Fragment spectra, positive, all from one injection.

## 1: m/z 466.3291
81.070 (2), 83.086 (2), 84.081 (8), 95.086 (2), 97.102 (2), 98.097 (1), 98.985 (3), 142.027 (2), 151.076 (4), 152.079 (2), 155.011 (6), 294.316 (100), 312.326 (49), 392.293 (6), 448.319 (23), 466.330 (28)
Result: Ion C23H49NO6P+, likely [M+H]+ of C23H48NO6P; structure open. Class: Glycerophospholipids. RT = 392 s.
Peak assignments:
- 84.081: C5H10N+
- 155.011: C3H8O5P+
- 294.316: C20H40N+
- 312.326: C20H42NO+
- 392.293: C20H43NO4P+
- 448.319: C23H47NO5P+
- 466.330: C23H49NO6P+ (precursor)

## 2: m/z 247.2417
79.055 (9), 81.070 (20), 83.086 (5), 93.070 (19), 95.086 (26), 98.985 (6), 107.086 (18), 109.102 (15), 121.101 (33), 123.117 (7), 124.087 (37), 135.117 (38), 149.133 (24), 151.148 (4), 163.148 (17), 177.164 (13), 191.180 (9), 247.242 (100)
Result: Composition C18H31+; not identified further. RT = 400 s.
Peak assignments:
- 79.055: C6H7+
- 81.070: C6H9+
- 83.086: C6H11+
- 93.070: C7H9+
- 95.086: C7H11+
- 107.086: C8H11+
- 109.102: C8H13+
- 121.101: C9H13+
- 123.117: C9H15+
- 135.117: C10H15+
- 149.133: C11H17+
- 151.148: C11H19+
- 163.148: C12H19+
- 177.164: C13H21+
- 191.180: C14H23+
- 247.242: C18H31+ (precursor)

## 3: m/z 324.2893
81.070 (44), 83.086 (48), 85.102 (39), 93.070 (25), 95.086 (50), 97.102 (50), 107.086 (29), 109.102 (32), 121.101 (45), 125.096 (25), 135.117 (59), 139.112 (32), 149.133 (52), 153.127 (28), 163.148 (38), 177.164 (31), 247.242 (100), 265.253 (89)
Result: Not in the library, but it fragments like FA 18:1 amide offset by +42.0106 = +C2H2O. That gives C20H37NO2 ([M+H]+). The formula is firmer than the structure. RT = 401 s.
Peak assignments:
- 81.070: C6H9+
- 83.086: C6H11+
- 85.102: C6H13+
- 93.070: C7H9+
- 95.086: C7H11+
- 97.102: C7H13+
- 107.086: C8H11+
- 109.102: C8H13+
- 121.101: C9H13+
- 125.096: C8H13O+
- 135.117: C10H15+
- 139.112: C9H15O+
- 149.133: C11H17+
- 153.127: C10H17O+
- 163.148: C12H19+
- 177.164: C13H21+
- 247.242: C18H31+
- 265.253: C18H33O+

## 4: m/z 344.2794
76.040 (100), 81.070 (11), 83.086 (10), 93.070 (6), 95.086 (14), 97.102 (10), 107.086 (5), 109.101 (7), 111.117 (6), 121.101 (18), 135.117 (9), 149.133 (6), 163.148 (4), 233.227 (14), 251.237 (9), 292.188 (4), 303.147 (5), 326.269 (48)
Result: Composition C19H38NO4+; not identified further. Class: Carboxylic acids and derivatives. RT = 392 s.
Peak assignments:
- 76.040: C2H6NO2+
- 81.070: C6H9+
- 83.086: C6H11+
- 93.070: C7H9+
- 95.086: C7H11+
- 97.102: C7H13+
- 107.086: C8H11+
- 109.101: C8H13+
- 111.117: C8H15+
- 121.101: C9H13+
- 135.117: C10H15+
- 149.133: C11H17+
- 163.148: C12H19+
- 233.227: C17H29+
- 251.237: C17H31O+
- 326.269: C19H36NO3+

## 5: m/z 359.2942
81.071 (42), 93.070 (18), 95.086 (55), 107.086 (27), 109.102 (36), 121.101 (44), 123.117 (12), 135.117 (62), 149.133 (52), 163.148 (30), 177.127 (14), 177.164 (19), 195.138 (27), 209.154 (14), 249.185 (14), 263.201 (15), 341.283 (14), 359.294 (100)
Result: Lithocholic acid, C24H40O3, [M+H-H2O]+, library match (level 2). SMILES CC(CCC(=O)O)C1CCC2C3CCC4CC(O)CCC4(C)C3CCC12C. Belongs to Lipids and lipid-like molecules > Steroids and steroid derivatives. RT = 390 s.
Peak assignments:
- 81.071: C6H9+
- 93.070: C7H9+
- 95.086: C7H11+
- 107.086: C8H11+
- 109.102: C8H13+
- 121.101: C9H13+
- 123.117: C9H15+
- 135.117: C10H15+
- 149.133: C11H17+
- 163.148: C12H19+
- 177.127: C12H17O+
- 177.164: C13H21+
- 195.138: C12H19O2+
- 209.154: C13H21O2+
- 249.185: C16H25O2+
- 263.201: C17H27O2+
- 341.283: C24H37O+
- 359.294: C24H39O2+ (precursor)

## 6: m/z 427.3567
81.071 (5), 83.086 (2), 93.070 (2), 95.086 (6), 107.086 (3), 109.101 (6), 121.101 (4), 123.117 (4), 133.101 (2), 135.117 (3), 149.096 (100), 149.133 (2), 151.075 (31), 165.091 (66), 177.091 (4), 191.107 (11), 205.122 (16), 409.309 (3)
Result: Composition C29H47O2+; not identified further. Class: Prenol lipids. RT = 398 s.
Peak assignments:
- 81.071: C6H9+
- 95.086: C7H11+
- 109.101: C8H13+
- 149.096: C10H13O+
- 151.075: C9H11O2+
- 165.091: C10H13O2+
- 177.091: C11H13O2+
- 191.107: C12H15O2+
- 205.122: C13H17O2+

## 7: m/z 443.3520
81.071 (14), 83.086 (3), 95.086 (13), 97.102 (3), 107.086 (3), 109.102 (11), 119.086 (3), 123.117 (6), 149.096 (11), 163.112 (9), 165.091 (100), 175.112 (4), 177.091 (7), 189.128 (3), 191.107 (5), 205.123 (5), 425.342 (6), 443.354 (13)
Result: Composition C29H47O3+; not identified further. Class: Prenol lipids. RT = 404 s.
Peak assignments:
- 81.071: C6H9+
- 95.086: C7H11+
- 109.102: C8H13+
- 123.117: C9H15+
- 149.096: C10H13O+
- 163.112: C11H15O+
- 165.091: C10H13O2+
- 177.091: C11H13O2+
- 191.107: C12H15O2+
- 205.123: C13H17O2+
- 425.342: C29H45O2+
- 443.354: C29H47O3+ (precursor)

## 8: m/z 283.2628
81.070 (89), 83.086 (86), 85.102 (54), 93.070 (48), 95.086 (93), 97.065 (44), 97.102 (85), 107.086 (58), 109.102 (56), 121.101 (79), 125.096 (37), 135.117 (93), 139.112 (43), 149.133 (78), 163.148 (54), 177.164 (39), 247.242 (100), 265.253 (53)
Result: Composition C18H35O2+; not identified further. RT = 400 s.
Peak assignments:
- 81.070: C6H9+
- 83.086: C6H11+
- 85.102: C6H13+
- 93.070: C7H9+
- 95.086: C7H11+
- 97.065: C6H9O+
- 97.102: C7H13+
- 107.086: C8H11+
- 109.102: C8H13+
- 121.101: C9H13+
- 125.096: C8H13O+
- 135.117: C10H15+
- 139.112: C9H15O+
- 149.133: C11H17+
- 247.242: C18H31+
- 265.253: C18H33O+

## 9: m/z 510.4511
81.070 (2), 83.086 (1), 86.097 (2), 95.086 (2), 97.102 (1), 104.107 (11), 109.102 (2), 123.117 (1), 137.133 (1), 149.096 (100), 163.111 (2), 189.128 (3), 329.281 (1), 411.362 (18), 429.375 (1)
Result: Level 4: C31H60NO4+. RT = 390 s.
Peak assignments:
- 104.107: C5H14NO+
- 149.096: C10H13O+
- 411.362: C29H47O+

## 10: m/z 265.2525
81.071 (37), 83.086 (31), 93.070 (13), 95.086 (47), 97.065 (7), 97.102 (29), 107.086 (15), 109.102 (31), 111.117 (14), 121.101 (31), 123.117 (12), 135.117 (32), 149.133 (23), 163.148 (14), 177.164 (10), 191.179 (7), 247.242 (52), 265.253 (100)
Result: Composition C18H33O+; not identified further. Class: Fatty Acyls. RT = 399 s.
Peak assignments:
- 81.071: C6H9+
- 83.086: C6H11+
- 93.070: C7H9+
- 95.086: C7H11+
- 97.065: C6H9O+
- 97.102: C7H13+
- 107.086: C8H11+
- 109.102: C8H13+
- 111.117: C8H15+
- 121.101: C9H13+
- 123.117: C9H15+
- 135.117: C10H15+
- 149.133: C11H17+
- 163.148: C12H19+
- 177.164: C13H21+
- 191.179: C14H23+
- 247.242: C18H31+
- 265.253: C18H33O+ (precursor)

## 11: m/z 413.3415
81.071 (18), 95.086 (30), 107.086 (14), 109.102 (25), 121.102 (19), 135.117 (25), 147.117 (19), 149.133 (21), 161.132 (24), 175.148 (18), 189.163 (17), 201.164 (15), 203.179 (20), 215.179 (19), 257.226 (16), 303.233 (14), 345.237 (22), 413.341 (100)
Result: Composition C28H45O2+; not identified further. Class: Steroids and steroid derivatives. RT = 402 s.
Peak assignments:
- 81.071: C6H9+
- 95.086: C7H11+
- 107.086: C8H11+
- 109.102: C8H13+
- 121.102: C9H13+
- 135.117: C10H15+
- 147.117: C11H15+
- 149.133: C11H17+
- 161.132: C12H17+
- 175.148: C13H19+
- 189.163: C14H21+
- 201.164: C15H21+
- 203.179: C15H23+
- 215.179: C16H23+
- 257.226: C19H29+
- 413.341: C28H45O2+ (precursor)

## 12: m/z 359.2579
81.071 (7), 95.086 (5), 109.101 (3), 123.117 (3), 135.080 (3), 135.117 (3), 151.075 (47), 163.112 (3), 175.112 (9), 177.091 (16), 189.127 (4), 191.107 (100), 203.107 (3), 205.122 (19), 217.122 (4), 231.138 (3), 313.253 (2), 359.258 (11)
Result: Composition C23H35O3+; not identified further. RT = 395 s.
Peak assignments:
- 81.071: C6H9+
- 95.086: C7H11+
- 151.075: C9H11O2+
- 175.112: C12H15O+
- 177.091: C11H13O2+
- 191.107: C12H15O2+
- 205.122: C13H17O2+
- 217.122: C14H17O2+
- 359.258: C23H35O3+ (precursor)

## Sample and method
Species: Mus musculus
Mass spectrometer: Q Exactive
Study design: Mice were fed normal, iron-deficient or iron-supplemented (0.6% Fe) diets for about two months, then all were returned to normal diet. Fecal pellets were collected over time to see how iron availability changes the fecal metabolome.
Sample metadata: extract: methanol-water (4:1); material: feces; time: day 61; method: C18 reverse phase, ESI positive, Q Exactive, microflow; treatment: iron-deficient diet; health: healthy
Title: 09182020 Mouse diet study microflow
